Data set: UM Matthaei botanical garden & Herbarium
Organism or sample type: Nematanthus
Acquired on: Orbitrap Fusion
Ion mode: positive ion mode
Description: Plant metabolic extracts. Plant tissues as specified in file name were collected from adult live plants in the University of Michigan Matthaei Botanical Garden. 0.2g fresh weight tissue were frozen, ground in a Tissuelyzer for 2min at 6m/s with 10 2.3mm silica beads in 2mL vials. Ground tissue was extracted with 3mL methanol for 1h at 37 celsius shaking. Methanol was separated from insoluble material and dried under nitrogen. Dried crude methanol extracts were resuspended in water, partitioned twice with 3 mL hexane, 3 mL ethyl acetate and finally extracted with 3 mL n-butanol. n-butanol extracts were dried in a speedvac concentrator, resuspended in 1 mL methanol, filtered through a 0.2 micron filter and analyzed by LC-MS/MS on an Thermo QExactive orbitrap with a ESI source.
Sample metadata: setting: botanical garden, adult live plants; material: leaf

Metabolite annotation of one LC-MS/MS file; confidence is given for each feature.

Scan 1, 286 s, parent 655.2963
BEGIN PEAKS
97.029[100] C5H5O2+
109.102[21] C8H13+
119.086[15] C9H11+
135.117[22] C10H15+
151.039[35] C8H7O3+
175.148[16] C13H19+
181.049[26] C9H9O4+
193.159[38] C13H21O+
193.174[7]
211.169[60] C13H23O2+
212.991[6]
247.060[37] C13H11O5+
265.071[31] C13H13O6+
283.081[10] C13H15O7+
335.778[6]
END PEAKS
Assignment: The ion is C32H47O14+. Class: Tannins. (p = 0.94)

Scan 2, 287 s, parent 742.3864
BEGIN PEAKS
81.070[16] C6H9+
85.029[60] C4H5O2+
93.070[11] C7H9+
95.086[31] C7H11+
97.029[15] C5H5O2+
105.070[9] C8H9+
107.086[26] C8H11+
109.101[31] C8H13+
119.086[12] C9H11+
121.101[10] C9H13+
123.117[11] C9H15+
127.039[34] C6H7O3+
133.101[11] C10H13+
145.049[70] C6H9O4+
147.117[34] C11H15+
161.133[14] C12H17+
163.060[26] C6H11O5+
163.148[16] C12H19+
175.148[9] C13H19+
203.179[100] C15H23+
221.190[20] C15H25O+
325.112[14] C12H21O10+
END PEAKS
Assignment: C33H60NO17+; most likely C33H56O17 as [M+NH4]+. No structure assigned. (p = 0.99)

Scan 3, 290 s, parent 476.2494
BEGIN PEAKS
95.086[5] C7H11+
109.102[9] C8H13+
119.086[10] C9H11+
133.101[13] C10H13+
135.117[4] C10H15+
137.096[8] C9H13O+
163.039[4]
175.148[100] C13H19+
193.159[32] C13H21O+
END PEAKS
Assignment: C22H38NO10+; most likely C22H34O10 as [M+NH4]+. No structure assigned. (p = 0.97).
Structure candidates for C22H34O10 [M+NH4]+, most likely first: 26% CC1=CC(=O)CC(C)(C)C1CCC(C)OC1OC(COC(=O)CC(=O)O)C(O)C(O)C1O | 74% something else

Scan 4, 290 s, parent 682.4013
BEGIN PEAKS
71.050[41] C4H7O+
81.070[38] C6H9+
85.029[29] C4H5O2+
95.086[35] C7H11+
107.086[27] C8H11+
109.101[47] C8H13+
119.086[33] C9H11+
125.096[22] C8H13O+
127.112[85] C8H15O+
133.101[24] C10H13+
143.107[65] C8H15O2+
145.050[25] C6H9O4+
145.101[25] C11H13+
147.117[67] C11H15+
159.117[35] C12H15+
161.133[34] C12H17+
201.164[99] C15H21+
203.180[21] C15H23+
213.164[25] C16H21+
215.179[26] C16H23+
269.226[81] C20H29+
287.237[100] C20H31O+
END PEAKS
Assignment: C32H60NO14+; most likely C32H56O14 as [M+NH4]+. No structure assigned. Class: Prenol lipids. (p = 0.98)

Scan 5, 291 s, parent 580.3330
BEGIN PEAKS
81.070[24] C6H9+
85.065[9] C5H9O+
93.070[36] C7H9+
95.086[33] C7H11+
105.070[20] C8H9+
107.086[21] C8H11+
109.101[61] C8H13+
111.081[9] C7H11O+
119.086[23] C9H11+
121.101[25] C9H13+
123.117[12] C9H15+
125.096[6] C8H13O+
127.039[8] C6H7O3+
133.101[18] C10H13+
135.117[37] C10H15+
137.060[7] C8H9O2+
147.117[51] C11H15+
161.132[20] C12H17+
163.039[18] C9H7O3+
175.148[7] C13H19+
203.179[100] C15H23+
221.190[11] C15H25O+
END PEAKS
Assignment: C27H50NO12+; most likely C27H46O12 as [M+NH4]+. No structure assigned. Class: Prenol lipids. (p = 0.99)

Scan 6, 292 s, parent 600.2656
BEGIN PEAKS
161.060[13] C10H9O2+
167.070[100] C9H11O3+
193.086[30] C11H13O3+
211.096[15] C11H15O4+
END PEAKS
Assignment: C28H42NO13+; most likely C28H38O13 as [M+NH4]+. No structure assigned. (p = 0.99).
Structure candidates for C28H38O13 [M+NH4]+, most likely first: 7% COc1cc(C=CCO)cc(OC)c1OC(CO)Cc1cc(OC)c(OC2OC(CO)C(O)C(O)C2O)c(OC)c1 (in silico) | 4% COc1cc(CC(COC2OC(CO)C(O)C(O)C2O)Oc2c(OC)cc(C=CCO)cc2OC)cc(OC)c1O (in silico) | 89% something else

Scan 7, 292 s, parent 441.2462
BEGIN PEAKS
201.037[15] C6H10NaO6+
203.053[8] C6H12NaO6+
261.182[5] C15H26NaO2+
263.198[21] C15H28NaO2+
441.246[100] C21H38NaO8+ (precursor)
END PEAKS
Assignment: C21H38NaO8+; most likely C21H38O8 as [M+Na]+. No structure assigned. (p = 0.99)

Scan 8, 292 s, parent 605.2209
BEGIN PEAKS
161.060[5] C10H9O2+
167.070[17] C9H11O3+
181.049[1]
184.049[2]
185.057[2] C10H10NaO2+
193.086[5] C11H13O3+
203.052[2] C6H12NaO6+
211.096[2] C11H15O4+
215.068[19] C11H12NaO3+
216.076[3] C11H13NaO3+•
233.078[32] C11H14NaO4+
331.075[1]
394.123[11] C17H23NaO9+•
425.156[7] C22H26NaO7+
427.172[7] C22H28NaO7+
443.173[1]
605.220[100] C28H38NaO13+ (precursor)
END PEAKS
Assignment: C28H38NaO13+; most likely C28H38O13 as [M+Na]+. No structure assigned. (p = 0.98).
Structure candidates for C28H38O13 [M+Na]+, most likely first: 18% COc1cc(CC(CO)Oc2c(OC)cc(C=CCOC3OC(CO)C(O)C(O)C3O)cc2OC)cc(OC)c1O (in silico) | 3% COc1cc(C(O)C(C)Oc2c(OC)cc(C=CCOC3OC(CO)C(O)C(O)C3O)cc2OC)cc(OC)c1O (in silico) | 79% something else

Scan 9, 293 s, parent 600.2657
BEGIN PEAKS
161.060[13] C10H9O2+
167.070[100] C9H11O3+
193.086[32] C11H13O3+
211.096[15] C11H15O4+
END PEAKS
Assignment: C28H42NO13+; most likely C28H38O13 as [M+NH4]+. No structure assigned. (p = 0.99).
Structure candidates for C28H38O13 [M+NH4]+, most likely first: 7% COc1cc(C=CCO)cc(OC)c1OC(CO)Cc1cc(OC)c(OC2OC(CO)C(O)C(O)C2O)c(OC)c1 (in silico) | 4% COc1cc(CC(COC2OC(CO)C(O)C(O)C2O)Oc2c(OC)cc(C=CCO)cc2OC)cc(OC)c1O (in silico) | 89% something else

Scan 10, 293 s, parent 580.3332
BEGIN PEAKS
81.071[7] C6H9+
83.086[3]
85.029[11] C4H5O2+
95.086[14] C7H11+
97.029[3]
105.070[3]
107.086[5] C8H11+
109.102[12] C8H13+
119.086[10] C9H11+
121.102[6] C9H13+
123.117[7] C9H15+
127.039[5] C6H7O3+
133.101[14] C10H13+
135.117[4]
145.049[9] C6H9O4+
147.117[17] C11H15+
161.132[8] C12H17+
163.039[4] C9H7O3+
163.060[5] C6H11O5+
175.148[6] C13H19+
203.179[100] C15H23+
221.190[18] C15H25O+
END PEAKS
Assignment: C27H50NO12+; most likely C27H46O12 as [M+NH4]+. No structure assigned. (p = 0.98)

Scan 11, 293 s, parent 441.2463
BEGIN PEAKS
201.037[16] C6H10NaO6+
203.052[7] C6H12NaO6+
261.182[5] C15H26NaO2+
263.198[22] C15H28NaO2+
441.246[100] C21H38NaO8+ (precursor)
END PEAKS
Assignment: C21H38NaO8+; most likely C21H38O8 as [M+Na]+. No structure assigned. (p = 0.99)

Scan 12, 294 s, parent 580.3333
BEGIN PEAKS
81.070[5] C6H9+
85.029[9] C4H5O2+
95.086[8] C7H11+
105.070[4] C8H9+
107.086[6] C8H11+
109.102[7] C8H13+
119.086[6] C9H11+
121.102[6] C9H13+
127.039[4] C6H7O3+
133.102[5] C10H13+
145.049[10] C6H9O4+
147.117[11] C11H15+
149.133[3]
161.133[8] C12H17+
163.039[4]
163.060[5] C6H11O5+
175.149[4]
203.179[100] C15H23+
221.190[12] C15H25O+
END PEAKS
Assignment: C27H50NO12+; most likely C27H46O12 as [M+NH4]+. No structure assigned. (p = 0.98)

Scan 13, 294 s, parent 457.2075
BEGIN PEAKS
107.086[8] C8H11+
121.101[4] C9H13+
127.039[3]
133.101[100] C10H13+
135.080[6] C9H11O+
137.096[41] C9H13O+
149.132[11] C11H17+
163.148[3]
173.133[7] C13H17+
191.143[76] C13H19O+
209.153[5] C13H21O2+
END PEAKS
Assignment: The ion is C22H33O10+. Class: Fatty Acyls. (p = 1.00)

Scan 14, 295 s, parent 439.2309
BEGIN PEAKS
69.034[1]
107.086[3] C8H11+
109.102[1] C8H13+
121.101[1] C9H13+
133.101[21] C10H13+
135.080[1] C9H11O+
137.096[9] C9H13O+
149.096[1] C10H13O+
149.132[2] C11H17+
163.148[1] C12H19+
173.132[2] C13H17+
191.143[14] C13H19O+
203.052[2] C6H12NaO6+
259.167[1]
261.182[1] C15H26NaO2+
355.173[1] C16H28NaO7+
439.230[100] C21H36NaO8+ (precursor)
END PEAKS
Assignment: C21H36NaO8+; most likely C21H36O8 as [M+Na]+. No structure assigned. (p = 0.94)

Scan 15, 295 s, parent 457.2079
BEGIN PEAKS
107.086[7] C8H11+
121.102[4] C9H13+
127.040[4]
133.101[100] C10H13+
135.081[4] C9H11O+
137.096[40] C9H13O+
149.132[11] C11H17+
173.132[7] C13H17+
191.143[79] C13H19O+
209.153[7] C13H21O2+
END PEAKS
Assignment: The ion is C22H33O10+. Class: Fatty Acyls. (p = 1.00)

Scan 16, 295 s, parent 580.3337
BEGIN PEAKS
81.070[7] C6H9+
85.029[5]
93.070[10] C7H9+
95.086[15] C7H11+
105.070[8]
107.086[10] C8H11+
109.101[22] C8H13+
119.086[8] C9H11+
121.101[10] C9H13+
123.117[5] C9H15+
127.039[4]
133.101[8] C10H13+
135.117[14] C10H15+
145.050[7] C6H9O4+
147.117[24] C11H15+
161.132[9] C12H17+
163.039[5]
163.060[3] C6H11O5+
175.148[5] C13H19+
203.179[100] C15H23+
221.190[13] C15H25O+
END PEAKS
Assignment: Level 3: related to the [M+NH4]+ ion of Lyciumoside I, C=CC(C)(CCC=C(C)CCC=C(C)CCC=C(C)COC1OC(CO)C(O)C(O)C1O)OC1OC(CO)C(O)C(O)C1O, with -C5H8 (-68.0626 Da). So [M+NH4]+ of C27H46O12. The link is tentative.

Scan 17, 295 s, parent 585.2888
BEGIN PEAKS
95.879[1]
163.039[2] C9H7O3+
164.042[2]
201.037[8] C6H10NaO6+
203.052[23] C6H12NaO6+
311.041[1]
405.224[29] C21H34NaO6+
407.240[24] C21H36NaO6+
455.998[1]
481.861[1]
585.287[100] C27H46NaO12+ (precursor)
END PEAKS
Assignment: C27H46NaO12+; most likely C27H46O12 as [M+Na]+. No structure assigned. Class: Prenol lipids. (p = 0.99)

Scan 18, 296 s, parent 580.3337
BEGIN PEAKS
81.070[11] C6H9+
85.029[6] C4H5O2+
93.070[22] C7H9+
95.086[21] C7H11+
105.070[10] C8H9+
107.086[8] C8H11+
109.102[37] C8H13+
119.086[14] C9H11+
121.101[13] C9H13+
123.117[9] C9H15+
127.039[7] C6H7O3+
133.101[12] C10H13+
135.117[28] C10H15+
145.050[8] C6H9O4+
147.117[37] C11H15+
149.132[6] C11H17+
161.133[14] C12H17+
163.039[21] C9H7O3+
165.127[6] C11H17O+
175.148[7] C13H19+
203.180[100] C15H23+
221.191[18] C15H25O+
END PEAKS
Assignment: C27H50NO12+; most likely C27H46O12 as [M+NH4]+. No structure assigned. Class: Prenol lipids. (p = 0.98)

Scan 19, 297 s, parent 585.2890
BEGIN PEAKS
54.084[2]
201.038[5] C6H10NaO6+
203.053[14] C6H12NaO6+
245.097[3] C18H13O+
405.225[22] C21H34NaO6+
407.244[9] C23H35O6+
585.286[100] C27H46NaO12+ (precursor)
END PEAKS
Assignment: C27H46NaO12+; most likely C27H46O12 as [M+Na]+. No structure assigned. Class: Prenol lipids. (p = 0.98)

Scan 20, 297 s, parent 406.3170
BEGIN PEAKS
85.029[13] C4H5O2+
97.029[3]
127.039[5] C6H7O3+
145.049[5] C6H9O4+
226.253[33] C15H32N+
244.263[100] C15H34NO+
406.316[63] C21H44NO6+ (precursor)
END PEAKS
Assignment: Tentative composition C21H44NO6+. (p = 0.78)
